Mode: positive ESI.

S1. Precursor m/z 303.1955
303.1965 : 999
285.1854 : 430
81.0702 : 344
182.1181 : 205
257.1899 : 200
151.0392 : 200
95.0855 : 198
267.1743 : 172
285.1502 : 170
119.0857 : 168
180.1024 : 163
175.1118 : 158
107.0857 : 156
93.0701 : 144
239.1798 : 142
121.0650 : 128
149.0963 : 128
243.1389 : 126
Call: Ion formula C19H27O3+; adduct and structure open. RT = 3.9 min.
Peak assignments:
- 303.1965 precursor
- 285.1854 C19H25O2+ (loss of H2O)
- 267.1743 C19H23O+ (loss of 2 H2O)
- 257.1899 C18H25O+ (loss of CH2O2)
- 243.1389 C16H19O2+ (loss of C3H8O)
- 239.1798 C18H23+ (loss of CH2O2 + H2O)
- 175.1118 C12H15O+
- 151.0392 C8H7O3+
- 149.0963 C10H13O+
- 121.0650 C8H9O+
- 119.0857 C9H11+
- 107.0857 C8H11+
- 95.0855 C7H11+
- 93.0701 C7H9+
- 81.0702 C6H9+

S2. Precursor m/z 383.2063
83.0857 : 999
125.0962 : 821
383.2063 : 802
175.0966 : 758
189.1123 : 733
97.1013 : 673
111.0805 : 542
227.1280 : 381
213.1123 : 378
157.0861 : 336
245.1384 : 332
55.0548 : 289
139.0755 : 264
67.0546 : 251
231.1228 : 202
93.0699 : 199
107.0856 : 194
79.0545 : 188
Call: The ion is best explained as C20H31O7+. RT = 5.4 min.
Peak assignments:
- 383.2063 precursor
- 245.1384 C12H21O5+
- 231.1228 C11H19O5+
- 227.1280 C12H19O4+
- 213.1123 C11H17O4+
- 189.1123 C9H17O4+
- 175.0966 C8H15O4+
- 157.0861 C8H13O3+
- 139.0755 C8H11O2+
- 111.0805 C7H11O+
- 107.0856 C8H11+
- 97.1013 C7H13+
- 93.0699 C7H9+
- 83.0857 C6H11+
- 79.0545 C6H7+
- 67.0546 C5H7+
- 55.0548 C4H7+

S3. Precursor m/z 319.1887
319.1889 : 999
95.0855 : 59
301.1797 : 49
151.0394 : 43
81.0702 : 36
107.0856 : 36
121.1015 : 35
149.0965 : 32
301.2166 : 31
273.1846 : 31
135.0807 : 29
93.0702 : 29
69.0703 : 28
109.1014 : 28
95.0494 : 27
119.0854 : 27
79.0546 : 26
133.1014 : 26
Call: The ion is best explained as C19H27O4+. RT = 5.2 min.
Peak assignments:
- 319.1889 precursor
- 301.1797 C19H25O3+ (loss of H2O)
- 273.1846 C18H25O2+ (loss of CH2O2)
- 151.0394 C8H7O3+
- 149.0965 C10H13O+
- 135.0807 C9H11O+
- 133.1014 C10H13+
- 119.0854 C9H11+
- 109.1014 C8H13+
- 107.0856 C8H11+
- 95.0855 C7H11+
- 95.0494 C6H7O+
- 93.0702 C7H9+
- 81.0702 C6H9+
- 79.0546 C6H7+
- 69.0703 C5H9+

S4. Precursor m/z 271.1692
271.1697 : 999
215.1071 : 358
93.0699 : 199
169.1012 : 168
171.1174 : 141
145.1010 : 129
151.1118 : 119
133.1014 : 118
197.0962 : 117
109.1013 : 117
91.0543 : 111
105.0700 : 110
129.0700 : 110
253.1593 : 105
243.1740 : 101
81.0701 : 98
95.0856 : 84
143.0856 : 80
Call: Ion formula C18H23O2+; adduct and structure open. RT = 4.8 min.
Peak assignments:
- 271.1697 precursor
- 253.1593 C18H21O+ (loss of H2O)
- 243.1740 C17H23O+ (loss of CO)
- 215.1071 C14H15O2+ (loss of C4H8)
- 197.0962 C14H13O+ (loss of C4H10O)
- 171.1174 C13H15+
- 169.1012 C13H13+
- 151.1118 C10H15O+
- 145.1010 C11H13+
- 143.0856 C11H11+
- 133.1014 C10H13+
- 129.0700 C10H9+
- 109.1013 C8H13+
- 105.0700 C8H9+
- 95.0856 C7H11+
- 93.0699 C7H9+
- 91.0543 C7H7+
- 81.0701 C6H9+

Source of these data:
Sample origin: Homo sapiens
Instrument: Q Exactive
Study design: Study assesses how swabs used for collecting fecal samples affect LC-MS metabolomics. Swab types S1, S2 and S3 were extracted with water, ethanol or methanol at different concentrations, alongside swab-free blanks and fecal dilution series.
This injection: extract: 90% ethanol; material: feces; swab type: S3; method: C18 RP-UHPLC Q Exactive positive
Data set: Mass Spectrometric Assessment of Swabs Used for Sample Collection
